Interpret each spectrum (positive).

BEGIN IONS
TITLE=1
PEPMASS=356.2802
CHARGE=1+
60.0813 13 C3H10N+
81.0701 8 C6H9+
83.0859 6 C6H11+
85.0287 100 C4H5O2+
95.0859 8 C7H11+
97.1013 11 C7H13+
135.1170 7 C10H15+
263.2014 6 C17H27O2+ loss of C3H11NO2
297.2064 10 C17H29O4+ loss of C3H9N
356.2804 53 C20H38NO4+ (precursor)
END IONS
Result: acylcarnitine; CAR 13:1; C20H37NO4; [M+H]+. Retention time: 4.7 min.

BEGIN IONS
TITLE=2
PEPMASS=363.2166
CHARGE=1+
81.0702 17 C6H9+
93.0700 15 C7H9+
107.0857 12 C8H11+
109.1017 13 C8H13+
135.1171 13 C10H15+
149.0240 13 C8H5O3+
327.1947 12 C21H27O3+ loss of 2 H2O
327.2335 13
345.2074 22 C21H29O4+ loss of H2O
363.2148 100 C21H31O5+ (precursor)
END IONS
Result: Likely formula C21H30O5 ([M+H]+, ion C21H31O5+). Confidence 0.82. Retention time: 4.7 min.

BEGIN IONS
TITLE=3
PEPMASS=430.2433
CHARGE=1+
81.0702 59 C6H9+
95.0858 57 C7H11+
107.0858 17 C8H11+
109.1015 51 C8H13+
121.1014 33 C9H13+
135.1171 38 C10H15+
137.1328 45 C10H17+
155.1070 14 C9H15O2+
191.1799 100 C14H23+
219.1749 36 C15H23O+
END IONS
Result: Likely formula C21H32O8 ([M+NH4]+, ion C21H36NO8+). Confidence 0.96. Retention time: 4.8 min.

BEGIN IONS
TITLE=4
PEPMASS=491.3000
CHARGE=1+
69.0705 9 C5H9+
81.0702 13 C6H9+
83.0858 7 C6H11+
95.0859 13 C7H11+
109.1016 7 C8H13+
133.1017 8 C10H13+
263.2389 12 C18H31O+
323.1843 8 C18H27O5+ loss of C10H16O2
473.2930 8 C28H41O6+ loss of H2O
491.3015 100 C28H43O7+ (precursor)
END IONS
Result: Best ion formula, uncertain: C28H43O7+. Another ion of the same compound would help confirm this. Confidence 0.66. Retention time: 4.8 min.

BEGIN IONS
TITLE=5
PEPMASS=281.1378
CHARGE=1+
57.0341 11 C3H5O+
61.0290 8 C2H5O2+
69.0340 36 C4H5O+
83.0495 10 C5H7O+ loss of C10H14O4
85.0287 12 C4H5O2+ loss of C11H16O3
107.0857 49 C8H11+ loss of C7H10O5
111.0443 9 C6H7O2+ loss of C9H14O3
119.0858 9 C9H11+ loss of C6H10O5
129.0548 9 C6H9O3+ loss of C9H12O2
135.0807 100 C9H11O+ loss of C6H10O4
END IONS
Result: Ion formula C15H21O5+; adduct and structure open. Confidence 1.00. Retention time: 4.9 min.
Candidates for C15H22O6 [M+H-H2O]+, with the chance of each: Cc1ccc(C2OC(CO)C(O)C(C(O)CO)O2)cc1C (0.27); Cc1ccc(C2OCC(O)C(C(O)C(O)CO)O2)cc1C (0.09); Cc1ccc(C2OCC(O)C(C(O)C(O)CO)O2)c(C)c1 (0.07); other (0.57)

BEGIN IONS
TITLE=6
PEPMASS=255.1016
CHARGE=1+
81.0702 7
105.0337 64 C7H5O+ loss of C9H10O2
147.1171 4
159.1172 6
173.1328 4
177.0550 11 C10H9O3+ loss of C6H6
194.0728 5
209.0965 100 C15H13O+ loss of CH2O2
210.0999 7
255.1018 14 C16H15O3+ (precursor)
END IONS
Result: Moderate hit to Ketoprofen, CC(C(=O)O)c1cccc(C(=O)c2ccccc2)c1; C16H14O3 as [M+H]+. The formula is firmer than the structure. Compound class: Benzenoids / Benzene and substituted derivatives. Retention time: 4.9 min.

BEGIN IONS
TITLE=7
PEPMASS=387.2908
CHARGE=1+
115.0755 15 C6H11O2+
145.1014 13 C11H13+
159.1173 15 C12H15+
199.1485 15 C15H19+ loss of C10H20O3
209.1328 14 C16H17+ loss of C9H22O3
213.1645 17 C16H21+ loss of C9H18O3
227.1439 19 C16H19O+ loss of C9H20O2
319.2427 19 C24H31+ loss of CH8O3
337.2529 22 C24H33O+ loss of CH6O2
369.2795 100 C25H37O2+ loss of H2O
END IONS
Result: Ion formula C25H39O3+; adduct and structure open. Likely class: Steroids and steroid derivatives. Confidence 1.00. Retention time: 4.9 min.

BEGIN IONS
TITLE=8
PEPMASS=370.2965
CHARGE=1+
60.0813 13 C3H10N+
85.0287 100 C4H5O2+
95.0857 4 C7H11+
121.1015 4 C9H13+
135.1171 4 C10H15+
311.2216 5 C18H31O4+ loss of C3H9N
370.2959 46 C21H40NO4+ (precursor)
END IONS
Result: Fragments are those of a acylcarnitine. Mass fits CAR 14:1, C21H39NO4, as [M+H]+. Double-bond position and branching are not determined. Retention time: 4.9 min.

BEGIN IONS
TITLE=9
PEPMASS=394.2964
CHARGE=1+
60.0813 21 C3H10N+
67.0547 7 C5H7+
69.0703 7 C5H9+
81.0701 10 C6H9+
85.0286 100 C4H5O2+
93.0701 10 C7H9+
95.0857 9 C7H11+
107.0857 10 C8H11+
121.1012 9 C9H13+
394.2960 74 C23H40NO4+ (precursor)
END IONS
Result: Ion formula C23H40NO4+; adduct and structure open. Likely class: Fatty Acyls. Confidence 1.00. Retention time: 4.9 min.

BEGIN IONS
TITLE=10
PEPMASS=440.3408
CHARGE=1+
87.0443 32 C4H7O2+
95.0857 8 C7H11+
107.0856 8 C8H11+
133.1014 8 C10H13+
213.1642 9 C16H21+
227.1435 9 C16H19O+
337.2531 13 C24H33O+ loss of CH13NO4
369.2794 100 C25H37O2+ loss of H9NO3
370.2823 12
387.2900 38 C25H39O3+ loss of 2 H2O + NH3
END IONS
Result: [M+NH4]+ of C25H42O5: Cholic Acid, Methyl Ester, COC(=O)CCC(C)C1CCC2C3C(O)CC4CC(O)CCC4(C)C3CC(O)C12C, or an isomer much like it. Likely class: Steroids and steroid derivatives. Confidence 0.91. Retention time: 4.9 min.
Candidates for C25H42O5 [M+NH4]+, with the chance of each: Cholic Acid, Methyl Ester, COC(=O)CCC(C)C1CCC2C3C(O)CC4CC(O)CCC4(C)C3CC(O)C12C (0.27); CC(CC(C)C1CCC2C3C(O)CC4CC(O)CCC4(C)C3CC(O)C12C)C(=O)O (0.06); COC(=O)CCC(C)C1CC(O)C2C3C(O)CC4CC(O)CCC4(C)C3CCC12C (0.03); other (0.64)

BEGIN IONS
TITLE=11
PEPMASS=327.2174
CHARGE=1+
69.0703 29 C5H9+
81.0702 30 C6H9+
85.0287 25 C4H5O2+
93.0701 25 C7H9+
95.0857 36 C7H11+
98.9842 27
107.0857 27 C8H11+
131.0859 25 C10H11+ loss of C8H20O5
155.0706 100 C8H11O3+ loss of C10H20O2
291.1976 37 C18H27O3+ loss of 2 H2O
END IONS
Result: Ion formula C18H31O5+; adduct and structure open. Confidence 0.99. Retention time: 4.9 min.

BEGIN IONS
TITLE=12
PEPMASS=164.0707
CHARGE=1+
95.0493 4 C6H7O+ loss of C3H3NO
100.0247 4
105.0337 20 C7H5O+ loss of C2H5NO
119.0494 4 C8H7O+ loss of CH3NO
122.0603 4 C7H8NO+ loss of C2H2O
133.0650 12
136.0758 5 C8H10NO+ loss of CO
146.0602 8 C9H8NO+ loss of H2O
147.0442 8 C9H7O2+ loss of NH3
164.0709 100 C9H10NO2+ (precursor)
END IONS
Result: Ion formula C9H10NO2+; adduct and structure open. Confidence 0.99. Retention time: 5.0 min.

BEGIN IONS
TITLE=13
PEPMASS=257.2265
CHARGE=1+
81.0702 27 C6H9+ loss of C13H20
93.0700 38 C7H9+ loss of C12H20
95.0857 33 C7H11+ loss of C12H18
107.0857 26 C8H11+ loss of C11H18
121.1014 21 C9H13+ loss of C10H16
135.1169 22 C10H15+ loss of C9H14
147.1171 30 C11H15+ loss of C8H14
161.1328 33 C12H17+ loss of C7H12
175.1484 27 C13H19+ loss of C6H10
257.2266 100 C19H29+ (precursor)
END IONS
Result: Ion formula C19H29+; adduct and structure open. Likely class: Steroids and steroid derivatives. Confidence 1.00. Retention time: 5.0 min.
Candidates, with the chance of each: Androstane-3,17-diol, CC12CCC3C(CCC4CC(O)CCC43C)C1CCC2O as [M+H-2H2O]+ (0.08); CC12CCCC1C1CC=C3CC(O)CCC3(C)C1CC2 as [M+H-H2O]+ (0.08); CC12CCCC=C1CCC1C2CCC2(C)C(O)CCC12 as [M+H-H2O]+ (0.08); other (0.76)

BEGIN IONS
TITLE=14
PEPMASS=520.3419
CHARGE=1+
60.0814 6 C3H10N+
86.0966 18 C5H12N+
104.1071 62 C5H14NO+
184.0736 100 C5H15NO4P+
520.3387 16 C26H51NO7P+ (precursor)
END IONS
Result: LPC 18:2, C26H50NO7P, [M+H]+; lysophosphatidylcholine by its class-specific fragments. Retention time: 5.0 min.

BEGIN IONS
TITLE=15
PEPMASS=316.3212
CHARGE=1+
57.0705 7 C4H9+
70.0656 4
71.0860 5 C5H11+
81.0702 2 C6H9+
85.0287 4
85.1014 3 C6H13+
88.0759 14
95.0857 2 C7H11+
106.0864 26
316.3211 100 C19H42NO2+ (precursor)
END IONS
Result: Ion formula C19H42NO2+; adduct and structure open. Likely class: Fatty Acyls. Confidence 1.00. Retention time: 5.0 min.

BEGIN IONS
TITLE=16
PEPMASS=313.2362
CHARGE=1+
67.0546 6 C5H7+
69.0704 6 C5H9+
81.0701 8 C6H9+
83.0857 5 C6H11+
85.0287 9 C4H5O2+
95.0857 7 C7H11+
107.0856 5 C8H11+
109.1014 17 C8H13+
133.1013 6 C10H13+ loss of C8H20O4
313.2347 100 C18H33O4+ (precursor)
END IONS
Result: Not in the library, but it fragments like FA 20:3;O2 offset by -26.0157 = -C2H2. Formula C18H32O4, [M+H]+. The scaffold is a hypothesis. Retention time: 5.1 min.

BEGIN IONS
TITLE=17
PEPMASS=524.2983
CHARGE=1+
69.0703 13 C5H9+
81.0702 10 C6H9+
83.0858 12 C6H11+
95.0857 11 C7H11+
97.1014 8 C7H13+
109.1013 7 C8H13+
121.1013 9 C9H13+
135.1171 7 C10H15+
339.2901 100 C21H39O3+ loss of C3H8NO6P
340.2938 8
END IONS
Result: Ion formula C24H47NO9P+; adduct and structure open. Likely class: Glycerophospholipids. Confidence 1.00. Retention time: 5.1 min.

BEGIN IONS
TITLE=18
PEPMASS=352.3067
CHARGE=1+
57.0705 35 C4H9+
71.0859 47 C5H11+
83.0858 9 C6H11+
85.1014 52 C6H13+
89.0599 100
133.0861 51
151.0968 9 C6H15O4+
177.1127 13
195.1229 54 C8H19O5+ loss of C10H23N
335.2793 55 C18H39O5+ loss of NH3
END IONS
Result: Likely formula C18H38O5 ([M+NH4]+, ion C18H42NO5+). Likely class: Organooxygen compounds. Confidence 0.96. Retention time: 5.1 min.
Candidates for C18H38O5 [M+NH4]+, with the chance of each: 2-[2-[2-(2-decoxyethoxy)ethoxy]ethoxy]ethanol, CCCCCCCCCCOCCOCCOCCOCCO (0.37); 2-[2-[2-[2-(8-methylnonoxy)ethoxy]ethoxy]ethoxy]ethanol, CC(C)CCCCCCCOCCOCCOCCOCCO (0.05); other (0.58)

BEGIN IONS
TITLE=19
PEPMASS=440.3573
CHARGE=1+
57.0704 40 C4H9+
59.0497 40 C3H7O+
71.0859 37 C5H11+
85.1013 40 C6H13+
87.0442 84 C4H7O2+
89.0599 100 C4H9O2+
133.0861 63 C6H13O3+
177.1122 16 C8H17O4+
283.1751 24 C12H27O7+ loss of C10H23N
423.3335 23 C22H47O7+ loss of NH3
END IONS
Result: Likely formula C22H46O7 ([M+NH4]+, ion C22H50NO7+). Likely class: Organooxygen compounds. Confidence 0.99. Retention time: 5.1 min.
Candidates for C22H46O7 [M+NH4]+, with the chance of each: CCCCCCCCCCOCCOCCOCCOCCOCCOCCO (0.44); CC(C)CCCCCCCOCCOCCOCCOCCOCCOCCO (0.07); other (0.49)

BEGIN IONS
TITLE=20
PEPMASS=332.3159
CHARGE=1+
56.0500 7 C3H6N+
57.0704 6 C4H9+
58.0657 6 C3H8N+
74.0603 5 C3H8NO+
81.0700 4 C6H9+
88.0757 8 C4H10NO+
91.0543 7 C7H7+
122.0816 10 C4H12NO3+
284.2948 34 C18H38NO+ loss of CH4O2
332.3159 100 C19H42NO3+ (precursor)
END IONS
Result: Ion formula C19H42NO3+; adduct and structure open. Likely class: Organonitrogen compounds. Confidence 0.97. Retention time: 5.1 min.
Candidates for C19H42NO3 [M]+, with the chance of each: CCCCCCCCCCCCCCC[N+](O)(CCO)CCO (in silico) (0.14); other (0.86)

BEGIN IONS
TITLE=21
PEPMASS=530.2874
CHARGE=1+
57.0341 40 C3H5O+
67.0547 13 C5H7+
91.0544 21 C7H7+
95.0856 15 C7H11+
103.0391 100 C4H7O3+
105.0699 15 C8H9+
119.0857 19 C9H11+
157.0498 17 C7H9O4+
203.1796 16 C15H23+
389.2694 40 C24H37O4+ loss of C2H8NO4P
END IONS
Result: Ion formula C26H45NO8P+; adduct and structure open. Likely class: Glycerophospholipids. Confidence 0.92. Retention time: 5.1 min.

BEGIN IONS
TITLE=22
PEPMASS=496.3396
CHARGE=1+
60.0814 4 C3H10N+
86.0966 16 C5H12N+
104.1071 84 C5H14NO+
125.0000 6 C2H6O4P+
184.0735 100 C5H15NO4P+
478.3303 6 C24H49NO6P+ loss of H2O
496.3389 16 C24H51NO7P+ (precursor)
END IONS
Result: Fragments are those of a lysophosphatidylcholine. Mass fits LPC 16:0, C24H50NO7P, as [M+H]+. Retention time: 5.1 min.

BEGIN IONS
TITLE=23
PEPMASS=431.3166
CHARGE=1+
93.0701 11 C7H9+
95.0855 12 C7H11+
97.0649 31 C6H9O+
107.0856 14 C8H11+
119.0857 100 C9H11+
135.0806 39 C9H11O+
177.1274 13 C12H17O+
395.2951 31 C27H39O2+ loss of 2 H2O
413.3046 11 C27H41O3+ loss of H2O
431.3229 16
END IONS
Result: Ion formula C27H43O4+; adduct and structure open. Confidence 0.99. Retention time: 5.2 min.

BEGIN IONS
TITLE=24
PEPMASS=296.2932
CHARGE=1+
55.0548 24 C4H7+
57.0705 32 C4H9+
60.0449 26 C2H6NO+
69.0703 45 C5H9+
71.0860 25 C5H11+
83.0858 50 C6H11+
97.1013 34 C7H13+ loss of C12H25NO
209.0962 37
254.2844 38 C17H36N+ loss of C2H2O
296.2947 100 C19H38NO+ (precursor)
END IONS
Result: Ion formula C19H38NO+; adduct and structure open. Confidence 0.98. Retention time: 5.2 min.

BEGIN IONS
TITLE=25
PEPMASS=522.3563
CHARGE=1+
86.0966 11 C5H12N+
104.1071 29 C5H14NO+
124.9997 5 C2H6O4P+
184.0735 100 C5H15NO4P+
522.3575 6 C26H53NO7P+ (precursor)
END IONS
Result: Fragments are those of a lysophosphatidylcholine. Mass fits LPC 18:1, C26H52NO7P, as [M+H]+. Retention time: 5.2 min.

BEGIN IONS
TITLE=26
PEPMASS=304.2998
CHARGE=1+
57.0704 4 C4H9+
58.0657 14 C3H8N+
81.0701 4 C6H9+
91.0544 53 C7H7+
113.0598 46
129.0549 4
180.1025 7
212.2374 21 C14H30N+ loss of C7H8
244.0276 8
304.2997 100 C21H38N+ (precursor)
END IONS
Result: [M]+ of C21H38N: Benzododecinium, CCCCCCCCCCCC[N+](C)(C)Cc1ccccc1, or an isomer much like it. Likely class: Benzene and substituted derivatives. Confidence 0.94. Retention time: 5.2 min.
Candidates for C21H38N [M]+, with the chance of each: Benzododecinium, CCCCCCCCCCCC[N+](C)(C)Cc1ccccc1 (0.94); other (0.06)

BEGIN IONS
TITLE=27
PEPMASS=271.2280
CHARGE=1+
57.0705 54 C4H9+
67.0546 47 C5H7+
69.0703 70 C5H9+
81.0701 79 C6H9+ loss of C10H22O3
83.0858 60 C6H11+ loss of C10H20O3
95.0857 100 C7H11+ loss of C9H20O3
97.1014 62 C7H13+ loss of C9H18O3
99.0806 44 C6H11O+ loss of C10H20O2
107.0857 44 C8H11+ loss of C8H20O3
109.1013 58 C8H13+ loss of C8H18O3
END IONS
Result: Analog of FA 18:2;O; mass difference -26.0157, -C2H2. Likely C16H30O3, observed as [M+H]+. The scaffold is a hypothesis. Retention time: 5.2 min.

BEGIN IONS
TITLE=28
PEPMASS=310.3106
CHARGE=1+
57.0704 28 C4H9+
69.0703 35 C5H9+
71.0859 29 C5H11+
83.0859 37 C6H11+
85.0287 32
85.1016 18 C6H13+
97.1013 31 C7H13+
111.1169 20 C8H15+ loss of C12H25NO
268.2999 40 C18H38N+ loss of C2H2O
310.3101 100 C20H40NO+ (precursor)
END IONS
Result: Ion formula C20H40NO+; adduct and structure open. Confidence 1.00. Retention time: 5.2 min.
Candidates for C20H39NO [M+H]+, with the chance of each: N-[(Z)-octadec-9-enyl]acetamide, CCCCCCCCC=CCCCCCCCCNC(C)=O (0.30); other (0.70)

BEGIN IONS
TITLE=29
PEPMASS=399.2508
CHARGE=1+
55.0549 29 C4H7+
57.0705 77 C4H9+ from *CCCC
59.0497 6 C3H7O+
83.0858 32 C6H11+
98.9843 14 H4O4P+
101.0963 51 C6H13O+ from *CCOCCCC
143.0107 16 C2H8O5P+
199.0732 100 C6H16O5P+
299.1614 36 C12H28O6P+ from *OP(=O)(OCCOCCCC)OCCOCCCC
399.2509 6 C18H40O7P+ (precursor)
END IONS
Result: C18H39O7P, seen as [M+H]+; assigned to Tri(butoxyethyl)phosphate, CCCCOCCOP(=O)(OCCOCCCC)OCCOCCCC. Likely class: Organic phosphoric acids and derivatives. Confidence 0.97. Retention time: 5.3 min.
Candidates for C18H39O7P [M+H]+, with the chance of each: Tri(butoxyethyl)phosphate, CCCCOCCOP(=O)(OCCOCCCC)OCCOCCCC (0.97); other (0.03)

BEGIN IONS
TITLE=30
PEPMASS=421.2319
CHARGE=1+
71.0857 2 C5H11+
95.0853 2 C7H11+
141.0894 2 C6H14NaO2+
146.9820 36 C2H5NaO4P+
203.0450 3 C6H13NaO4P+
221.0560 11 C6H15NaO5P+
242.2841 1
321.1436 27 C12H27NaO6P+ loss of C6H12O
421.2330 100 C18H39NaO7P+ (precursor)
END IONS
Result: Likely formula C18H39O7P ([M+Na]+, ion C18H39NaO7P+). Likely class: Organic phosphoric acids and derivatives. Confidence 0.99. Retention time: 5.3 min.
Candidates for C18H39O7P [M+Na]+, with the chance of each: Tri(butoxyethyl)phosphate, CCCCOCCOP(=O)(OCCOCCCC)OCCOCCCC (0.17); other (0.83)

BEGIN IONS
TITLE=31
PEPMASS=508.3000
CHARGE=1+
67.0547 5 C5H7+
69.0703 14 C5H9+
81.0700 7 C6H9+
83.0858 15 C6H11+
95.0854 8 C7H11+
97.1013 8 C7H13+
109.1010 4 C8H13+
121.1013 7 C9H13+
242.2844 30 C16H36N+
367.2841 100 C22H39O4+ loss of C2H8NO4P
END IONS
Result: Likely formula C24H46NO8P ([M+H]+, ion C24H47NO8P+). Likely class: Glycerophospholipids. Confidence 0.94. Retention time: 5.3 min.
Candidates for C24H46NO8P [M+H]+, with the chance of each: CCCCCCCCC=CCCCCCCCC(=O)OCC(COP(=O)(O)OCCN)OC=O (in silico) (0.07); CCCCCCCCC=CCCCCCCCC(=O)OC(COC=O)COP(=O)(O)OCCN (in silico) (0.04); other (0.89)

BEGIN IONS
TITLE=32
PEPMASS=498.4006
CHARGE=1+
57.0704 22 C4H9+
59.0497 20 C3H7O+
71.0860 21 C5H11+
85.1015 19 C6H13+
87.0443 100 C4H7O2+
89.0599 91 C4H9O2+
133.0860 60 C6H13O3+
177.1119 15 C8H17O4+
242.2846 22 C16H36N+
327.2000 16
END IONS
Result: Ion formula C25H56NO8+; adduct and structure open. Likely class: Organooxygen compounds. Confidence 1.00. Retention time: 5.3 min.

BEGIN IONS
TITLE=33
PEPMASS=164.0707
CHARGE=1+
105.0336 30 C7H5O+ loss of C2H5NO
106.0368 4
119.0492 5 C8H7O+ loss of CH3NO
122.0271 4
122.0602 6 C7H8NO+ loss of C2H2O
133.0649 20
136.0758 6 C8H10NO+ loss of CO
146.0602 8 C9H8NO+ loss of H2O
147.0442 10 C9H7O2+ loss of NH3
164.0708 100 C9H10NO2+ (precursor)
END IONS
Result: Ion formula C9H10NO2+; adduct and structure open. Confidence 0.99. Retention time: 5.3 min.

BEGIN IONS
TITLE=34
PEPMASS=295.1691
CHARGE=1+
91.0544 100 C7H7+
105.0337 83 C7H5O+ loss of C13H18O
117.0701 19 C9H9+ loss of C11H14O2
129.0701 34 C10H9+ loss of C10H14O2
131.0857 72 C10H11+ loss of C10H12O2
133.0650 96 C9H9O+ loss of C11H14O
165.0914 14 C10H13O2+ loss of C10H10
235.1121 46 C17H15O+ loss of C3H8O
245.1328 14 C19H17+ loss of CH6O2
263.1429 18 C19H19O+ loss of CH4O
END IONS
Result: Likely formula C20H22O2 ([M+H]+, ion C20H23O2+). Confidence 0.92. Retention time: 5.3 min.

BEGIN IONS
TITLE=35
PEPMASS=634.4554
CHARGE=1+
57.0704 19 C4H9+ from *CCCC
71.0859 35 C5H11+ from *CCCCC
85.1014 22 C6H13+ from *CCCCCC
87.0444 20 C4H7O2+
89.0599 100 C4H9O2+ from *CCOCCO
121.0648 17 C8H9O+
133.0861 68 C6H13O3+ from *CCOCCOCCO
177.1124 13 C8H17O4+ from *CCOCCOCCOCCO
247.2060 23 C17H27O+ from *CCOc1ccc(CCCCCCCCC)cc1
291.2313 28 C19H31O2+ from *CCOCCOc1ccc(CCCCCCCCC)cc1
END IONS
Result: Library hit: Nonoxynol-9; C33H60O10; [M+NH4]+; CCCCCCCCCc1ccc(OCCOCCOCCOCCOCCOCCOCCOCCOCCO)cc1. Class: Benzenoids > Phenol ethers. Retention time: 5.4 min.

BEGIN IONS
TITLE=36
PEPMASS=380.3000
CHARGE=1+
57.0705 56 C4H9+
71.0860 65 C5H11+
73.0288 89 C3H5O2+
85.1014 66 C6H13+
89.0599 100 C4H9O2+
133.0861 56 C6H13O3+
177.1127 13 C8H17O4+
184.0734 12
195.1230 76 C8H19O5+ loss of C11H23NO
335.2792 54 C18H39O5+ loss of CH3NO
END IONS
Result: Likely formula C19H38O6 ([M+NH4]+, ion C19H42NO6+). Likely class: Carboxylic acids and derivatives. Confidence 0.98. Retention time: 5.4 min.
Candidates for C19H38O6 [M+NH4]+, with the chance of each: CCCCCCCCCCOCCOCCOCCOCCOC=O (in silico) (0.18); other (0.82)

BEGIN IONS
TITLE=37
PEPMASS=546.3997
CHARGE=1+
71.0859 41 C5H11+
85.1015 29 C6H13+
89.0599 100
121.0649 37 C8H9O+
133.0862 71
180.1023 44 C10H14NO2+
247.2064 28 C17H27O+
253.1338 80
254.1370 28
291.2316 32 C19H31O2+
END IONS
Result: Ion formula C29H56NO8+; adduct and structure open. Confidence 0.98. Retention time: 5.4 min.

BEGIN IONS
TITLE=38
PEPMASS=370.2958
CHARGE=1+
57.0705 25 C4H9+
71.0859 55 C5H11+
85.1014 33 C6H13+
89.0598 44
93.0700 10 C7H9+
121.0649 77 C8H9O+
133.0860 22
139.0754 9 C8H11O2+
165.0912 60 C10H13O2+
227.1282 100 C12H19O4+ loss of C9H21N
END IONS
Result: Likely formula C21H36O4 ([M+NH4]+, ion C21H40NO4+). Likely class: Phenol ethers. Confidence 0.96. Retention time: 5.4 min.
Candidates for C21H36O4 [M+NH4]+, with the chance of each: CCCCCCC(C)(C)c1ccc(OCCOCCOCCO)cc1 (0.30); other (0.70)

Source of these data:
Organism or sample type: Homo sapiens
Acquired on: Q Exactive
Study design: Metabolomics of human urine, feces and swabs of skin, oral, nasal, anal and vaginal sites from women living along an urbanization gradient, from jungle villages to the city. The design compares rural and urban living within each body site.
Method: C18 positive ESI, Q Exactive
Clinical group: healthy
Material: urine
Extract: methanol
Dataset: Amerindians UrbanizationGradient
Tags: feces, urine, skin, urban
Repository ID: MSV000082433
